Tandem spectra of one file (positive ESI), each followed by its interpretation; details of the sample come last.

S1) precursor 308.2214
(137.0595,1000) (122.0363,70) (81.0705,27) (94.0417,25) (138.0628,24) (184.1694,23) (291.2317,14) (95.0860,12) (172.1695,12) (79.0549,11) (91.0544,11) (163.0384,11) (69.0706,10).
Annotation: Neutral formula C18H29NO3 ([M+H]+); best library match Dihydrocapsaicin, SMILES COc1cc(CNC(=O)CCCCCCC(C)C)ccc1O. Alternative with the same formula: n-vanillyldecanamide (CCCCCCCCCC(=O)NCc1ccc(O)c(OC)c1). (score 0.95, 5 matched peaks). CE 27.5.
Annotated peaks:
  81.0705: C6H9+
  137.0595: C8H9O2+ (loss of C10H21NO)
  172.1695: C10H22NO+ (loss of C8H8O2)
  184.1694: C11H22NO+ (loss of C7H8O2)

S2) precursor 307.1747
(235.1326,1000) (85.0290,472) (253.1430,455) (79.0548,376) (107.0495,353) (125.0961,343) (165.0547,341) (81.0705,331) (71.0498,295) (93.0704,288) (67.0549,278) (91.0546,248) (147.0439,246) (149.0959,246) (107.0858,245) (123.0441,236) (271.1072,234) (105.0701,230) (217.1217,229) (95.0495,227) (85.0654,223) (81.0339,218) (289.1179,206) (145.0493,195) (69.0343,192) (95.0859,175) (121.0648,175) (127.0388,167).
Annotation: Likely formula C14H26O7 ([M+H]+, ion C14H27O7+). CE 27.5.
Annotated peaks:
  67.0549: C5H7+
  69.0343: C4H5O+
  71.0498: C4H7O+
  79.0548: C6H7+
  81.0339: C5H5O+
  81.0705: C6H9+
  85.0290: C4H5O2+
  85.0654: C5H9O+
  91.0546: C7H7+
  93.0704: C7H9+
  95.0495: C6H7O+
  95.0859: C7H11+
  105.0701: C8H9+
  107.0495: C7H7O+
  107.0858: C8H11+
  121.0648: C8H9O+ (loss of C6H18O6)
  123.0441: C7H7O2+ (loss of C7H20O5)
  125.0961: C8H13O+ (loss of C6H14O6)
  127.0388: C6H7O3+ (loss of C8H20O4)
  145.0493: C6H9O4+ (loss of C8H18O3)
  147.0439: C9H7O2+ (loss of C5H20O5)
  149.0959: C10H13O+ (loss of C4H14O6)
  165.0547: C9H9O3+ (loss of C5H18O4)
  217.1217: C14H17O2+ (loss of H10O5)
  235.1326: C14H19O3+ (loss of H8O4)
  253.1430: C14H21O4+ (loss of 3 H2O)

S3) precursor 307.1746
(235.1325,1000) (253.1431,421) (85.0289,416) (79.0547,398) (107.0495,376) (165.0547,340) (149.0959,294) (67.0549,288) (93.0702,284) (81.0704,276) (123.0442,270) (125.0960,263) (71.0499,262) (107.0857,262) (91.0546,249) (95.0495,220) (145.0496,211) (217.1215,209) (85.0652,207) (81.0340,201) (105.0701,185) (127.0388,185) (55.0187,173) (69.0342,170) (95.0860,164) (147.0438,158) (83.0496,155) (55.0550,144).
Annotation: Likely formula C14H26O7 ([M+H]+, ion C14H27O7+). CE 27.5.
Annotated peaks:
  55.0187: C3H3O+
  55.0550: C4H7+
  67.0549: C5H7+
  69.0342: C4H5O+
  71.0499: C4H7O+
  79.0547: C6H7+
  81.0340: C5H5O+
  81.0704: C6H9+
  83.0496: C5H7O+
  85.0289: C4H5O2+
  85.0652: C5H9O+
  91.0546: C7H7+
  93.0702: C7H9+
  95.0495: C6H7O+
  95.0860: C7H11+
  105.0701: C8H9+
  107.0495: C7H7O+
  107.0857: C8H11+
  123.0442: C7H7O2+ (loss of C7H20O5)
  125.0960: C8H13O+ (loss of C6H14O6)
  127.0388: C6H7O3+ (loss of C8H20O4)
  145.0496: C6H9O4+ (loss of C8H18O3)
  147.0438: C9H7O2+ (loss of C5H20O5)
  149.0959: C10H13O+ (loss of C4H14O6)
  165.0547: C9H9O3+ (loss of C5H18O4)
  217.1215: C14H17O2+ (loss of H10O5)
  235.1325: C14H19O3+ (loss of H8O4)
  253.1431: C14H21O4+ (loss of 3 H2O)

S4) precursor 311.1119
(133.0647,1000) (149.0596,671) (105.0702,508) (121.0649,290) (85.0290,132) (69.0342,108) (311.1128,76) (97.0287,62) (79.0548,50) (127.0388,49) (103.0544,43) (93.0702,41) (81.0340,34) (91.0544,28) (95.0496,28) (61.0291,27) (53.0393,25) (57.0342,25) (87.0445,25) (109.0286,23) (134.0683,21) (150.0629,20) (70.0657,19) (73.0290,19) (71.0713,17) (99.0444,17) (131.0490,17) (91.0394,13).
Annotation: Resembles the [M+H-H2O]+ spectrum of Bartsioside (OCC1=CCC2C=COC(OC3OC(CO)C(O)C(O)C3O)C12, m/z 313.1282); the precursor differs by -H2. Ion formula C15H19O7+. The scaffold is a hypothesis. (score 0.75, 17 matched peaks). CE 27.5.
Annotated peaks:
  79.0548: C6H7+
  81.0340: C5H5O+
  85.0290: C4H5O2+
  91.0394: C3H7O3+
  91.0544: C7H7+
  93.0702: C7H9+
  95.0496: C6H7O+
  97.0287: C5H5O2+
  103.0544: C8H7+
  105.0702: C8H9+
  121.0649: C8H9O+ (loss of C7H10O6)
  131.0490: C9H7O+ (loss of C6H12O6)
  133.0647: C9H9O+ (loss of C6H10O6)
  149.0596: C9H9O2+ (loss of C6H10O5)
  311.1128: C15H19O7+ precursor

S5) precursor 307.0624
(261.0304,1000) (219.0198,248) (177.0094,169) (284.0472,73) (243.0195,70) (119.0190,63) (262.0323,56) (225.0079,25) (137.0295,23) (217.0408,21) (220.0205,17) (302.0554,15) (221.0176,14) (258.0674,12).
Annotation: No confident match or formula. CE 27.5.

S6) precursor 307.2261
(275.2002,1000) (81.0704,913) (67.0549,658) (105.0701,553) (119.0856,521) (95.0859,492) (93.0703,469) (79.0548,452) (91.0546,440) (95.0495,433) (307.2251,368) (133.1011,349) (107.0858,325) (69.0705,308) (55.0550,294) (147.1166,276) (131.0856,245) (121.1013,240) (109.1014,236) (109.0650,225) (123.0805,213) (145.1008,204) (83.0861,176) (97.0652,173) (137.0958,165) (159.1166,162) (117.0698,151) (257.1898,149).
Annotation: Ion formula C19H31O3+; adduct and structure open. CE 27.5.
Candidates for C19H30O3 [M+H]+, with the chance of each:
  CCC=CCC1C(=O)C=CC1CCCCCCCC(=O)OC 0.10
  other 0.90
Annotated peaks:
  55.0550: C4H7+
  67.0549: C5H7+
  69.0705: C5H9+
  79.0548: C6H7+
  81.0704: C6H9+
  83.0861: C6H11+
  91.0546: C7H7+
  93.0703: C7H9+
  95.0495: C6H7O+
  95.0859: C7H11+
  97.0652: C6H9O+
  105.0701: C8H9+
  107.0858: C8H11+
  109.0650: C7H9O+ (loss of C12H22O2)
  109.1014: C8H13+ (loss of C11H18O3)
  117.0698: C9H9+ (loss of C10H22O3)
  119.0856: C9H11+ (loss of C10H20O3)
  121.1013: C9H13+ (loss of C10H18O3)
  123.0805: C8H11O+ (loss of C11H20O2)
  131.0856: C10H11+ (loss of C9H20O3)
  133.1011: C10H13+ (loss of C9H18O3)
  137.0958: C9H13O+ (loss of C10H18O2)
  145.1008: C11H13+ (loss of C8H18O3)
  147.1166: C11H15+ (loss of C8H16O3)
  159.1166: C12H15+ (loss of C7H16O3)
  257.1898: C18H25O+ (loss of CH6O2)
  275.2002: C18H27O2+ (loss of CH4O)
  307.2251: C19H31O3+ precursor

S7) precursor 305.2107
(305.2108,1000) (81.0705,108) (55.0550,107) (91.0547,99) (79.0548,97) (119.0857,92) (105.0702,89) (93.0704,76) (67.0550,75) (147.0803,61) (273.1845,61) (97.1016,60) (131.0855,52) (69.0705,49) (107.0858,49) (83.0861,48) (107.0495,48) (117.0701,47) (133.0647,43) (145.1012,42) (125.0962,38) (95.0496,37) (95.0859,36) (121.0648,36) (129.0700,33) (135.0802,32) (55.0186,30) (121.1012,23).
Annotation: Ion formula C19H29O3+; adduct and structure open. CE 27.5.
Annotated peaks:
  55.0186: C3H3O+
  55.0550: C4H7+
  67.0550: C5H7+
  69.0705: C5H9+
  79.0548: C6H7+
  81.0705: C6H9+
  83.0861: C6H11+
  91.0547: C7H7+
  93.0704: C7H9+
  95.0496: C6H7O+
  95.0859: C7H11+
  97.1016: C7H13+
  105.0702: C8H9+
  107.0495: C7H7O+ (loss of C12H22O2)
  107.0858: C8H11+ (loss of C11H18O3)
  117.0701: C9H9+ (loss of C10H20O3)
  119.0857: C9H11+ (loss of C10H18O3)
  121.0648: C8H9O+ (loss of C11H20O2)
  121.1012: C9H13+ (loss of C10H16O3)
  125.0962: C8H13O+ (loss of C11H16O2)
  129.0700: C10H9+ (loss of C9H20O3)
  131.0855: C10H11+ (loss of C9H18O3)
  133.0647: C9H9O+ (loss of C10H20O2)
  135.0802: C9H11O+ (loss of C10H18O2)
  145.1012: C11H13+ (loss of C8H16O3)
  147.0803: C10H11O+ (loss of C9H18O2)
  273.1845: C18H25O2+ (loss of CH4O)
  305.2108: C19H29O3+ precursor

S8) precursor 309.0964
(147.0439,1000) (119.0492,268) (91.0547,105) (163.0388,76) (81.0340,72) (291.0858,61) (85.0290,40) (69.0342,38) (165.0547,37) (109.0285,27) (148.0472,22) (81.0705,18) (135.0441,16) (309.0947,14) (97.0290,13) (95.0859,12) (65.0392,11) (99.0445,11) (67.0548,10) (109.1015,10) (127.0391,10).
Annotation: Ion formula C15H17O7+; adduct and structure open. Likely class: Cinnamic acids and derivatives. CE 27.5.
Annotated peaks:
  81.0340: C5H5O+
  85.0290: C4H5O2+
  91.0547: C7H7+
  119.0492: C8H7O+ (loss of C7H10O6)
  147.0439: C9H7O2+ (loss of C6H10O5)
  163.0388: C9H7O3+ (loss of C6H10O4)
  291.0858: C15H15O6+ (loss of H2O)
  309.0947: C15H17O7+ precursor

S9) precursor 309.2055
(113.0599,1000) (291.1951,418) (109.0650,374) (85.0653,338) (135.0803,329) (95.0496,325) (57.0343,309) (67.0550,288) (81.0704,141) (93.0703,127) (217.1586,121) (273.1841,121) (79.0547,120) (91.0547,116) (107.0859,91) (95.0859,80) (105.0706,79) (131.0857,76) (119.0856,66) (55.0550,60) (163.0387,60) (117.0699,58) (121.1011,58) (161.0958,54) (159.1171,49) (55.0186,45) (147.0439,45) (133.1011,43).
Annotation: Ion formula C18H29O4+; adduct and structure open. CE 27.5.
Candidates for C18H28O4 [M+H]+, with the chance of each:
  9-L1-PhytoP (LMFA02030005), CCC1=C(C=CC(O)CCCCCCCC(=O)O)CCC1=O 0.11
  other 0.89
Annotated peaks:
  55.0186: C3H3O+
  55.0550: C4H7+
  57.0343: C3H5O+
  67.0550: C5H7+
  79.0547: C6H7+
  81.0704: C6H9+
  85.0653: C5H9O+
  91.0547: C7H7+
  93.0703: C7H9+
  95.0496: C6H7O+
  95.0859: C7H11+
  105.0706: C8H9+
  107.0859: C8H11+
  109.0650: C7H9O+
  113.0599: C6H9O2+ (loss of C12H20O2)
  117.0699: C9H9+ (loss of C9H20O4)
  119.0856: C9H11+ (loss of C9H18O4)
  121.1011: C9H13+ (loss of C9H16O4)
  131.0857: C10H11+ (loss of C8H18O4)
  133.1011: C10H13+ (loss of C8H16O4)
  135.0803: C9H11O+ (loss of C9H18O3)
  147.0439: C9H7O2+ (loss of C9H22O2)
  159.1171: C12H15+ (loss of C6H14O4)
  161.0958: C11H13O+ (loss of C7H16O3)
  163.0387: C9H7O3+ (loss of C9H22O)
  217.1586: C15H21O+ (loss of C3H8O3)
  273.1841: C18H25O2+ (loss of 2 H2O)
  291.1951: C18H27O3+ (loss of H2O)

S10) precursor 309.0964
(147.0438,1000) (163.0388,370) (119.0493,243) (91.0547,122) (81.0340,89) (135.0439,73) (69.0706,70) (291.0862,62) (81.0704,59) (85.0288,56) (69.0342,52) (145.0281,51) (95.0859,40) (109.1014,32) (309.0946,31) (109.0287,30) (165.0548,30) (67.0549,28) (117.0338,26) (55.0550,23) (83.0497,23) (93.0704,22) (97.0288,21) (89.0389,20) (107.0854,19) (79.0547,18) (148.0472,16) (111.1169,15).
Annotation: Ion formula C15H17O7+; adduct and structure open. CE 27.5.
Annotated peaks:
  69.0342: C4H5O+
  69.0706: C5H9+
  81.0340: C5H5O+
  81.0704: C6H9+
  85.0288: C4H5O2+
  91.0547: C7H7+
  95.0859: C7H11+
  119.0493: C8H7O+ (loss of C7H10O6)
  135.0439: C8H7O2+ (loss of C7H10O5)
  145.0281: C9H5O2+ (loss of C6H12O5)
  147.0438: C9H7O2+ (loss of C6H10O5)
  163.0388: C9H7O3+ (loss of C6H10O4)
  291.0862: C15H15O6+ (loss of H2O)
  309.0946: C15H17O7+ precursor

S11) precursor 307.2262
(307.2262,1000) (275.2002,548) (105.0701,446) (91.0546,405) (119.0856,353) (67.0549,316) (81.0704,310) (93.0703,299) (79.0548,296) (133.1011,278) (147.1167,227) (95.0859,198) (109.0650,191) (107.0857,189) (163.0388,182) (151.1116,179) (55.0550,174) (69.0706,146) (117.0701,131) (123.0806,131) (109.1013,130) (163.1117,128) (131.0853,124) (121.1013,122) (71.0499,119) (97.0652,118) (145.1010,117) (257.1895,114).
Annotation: Ion formula C19H31O3+; adduct and structure open. CE 27.5.
Candidates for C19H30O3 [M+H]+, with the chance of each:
  CCC=CCC1C(=O)C=CC1CCCCCCCC(=O)OC 0.10
  other 0.90
Annotated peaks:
  55.0550: C4H7+
  67.0549: C5H7+
  69.0706: C5H9+
  71.0499: C4H7O+
  79.0548: C6H7+
  81.0704: C6H9+
  91.0546: C7H7+
  93.0703: C7H9+
  95.0859: C7H11+
  97.0652: C6H9O+
  105.0701: C8H9+
  107.0857: C8H11+
  109.0650: C7H9O+ (loss of C12H22O2)
  109.1013: C8H13+ (loss of C11H18O3)
  117.0701: C9H9+ (loss of C10H22O3)
  119.0856: C9H11+ (loss of C10H20O3)
  121.1013: C9H13+ (loss of C10H18O3)
  123.0806: C8H11O+ (loss of C11H20O2)
  131.0853: C10H11+ (loss of C9H20O3)
  133.1011: C10H13+ (loss of C9H18O3)
  145.1010: C11H13+ (loss of C8H18O3)
  147.1167: C11H15+ (loss of C8H16O3)
  151.1116: C10H15O+ (loss of C9H16O2)
  163.1117: C11H15O+ (loss of C8H16O2)
  257.1895: C18H25O+ (loss of CH6O2)
  275.2002: C18H27O2+ (loss of CH4O)
  307.2262: C19H31O3+ precursor

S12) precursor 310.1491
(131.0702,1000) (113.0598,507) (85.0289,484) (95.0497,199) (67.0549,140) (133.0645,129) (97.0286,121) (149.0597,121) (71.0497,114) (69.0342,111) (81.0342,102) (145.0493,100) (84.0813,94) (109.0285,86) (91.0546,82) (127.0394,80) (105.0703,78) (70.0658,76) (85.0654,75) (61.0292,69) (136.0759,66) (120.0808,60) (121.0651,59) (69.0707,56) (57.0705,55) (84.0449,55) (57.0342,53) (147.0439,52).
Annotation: Ion formula C12H24NO8+; adduct and structure open. CE 27.5.
Annotated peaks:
  57.0342: C3H5O+
  57.0705: C4H9+
  61.0292: C2H5O2+
  67.0549: C5H7+
  69.0342: C4H5O+
  69.0707: C5H9+
  71.0497: C4H7O+
  81.0342: C5H5O+
  85.0289: C4H5O2+
  85.0654: C5H9O+
  91.0546: C7H7+
  95.0497: C6H7O+
  97.0286: C5H5O2+
  105.0703: C8H9+
  109.0285: C6H5O2+
  113.0598: C6H9O2+ (loss of C6H15NO6)
  121.0651: C8H9O+ (loss of C4H15NO7)
  127.0394: C6H7O3+ (loss of C6H17NO5)
  131.0702: C6H11O3+ (loss of C6H13NO5)
  133.0645: C9H9O+ (loss of C3H15NO7)
  145.0493: C6H9O4+ (loss of C6H15NO4)
  147.0439: C9H7O2+ (loss of C3H17NO6)
  149.0597: C9H9O2+ (loss of C3H15NO6)

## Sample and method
Organism listed for the study: Catalpa ovata
Mass spectrometer: Q Exactive
Dataset: Reference metabolome of Catalpa ovata, several tissues, redundant spectra removed
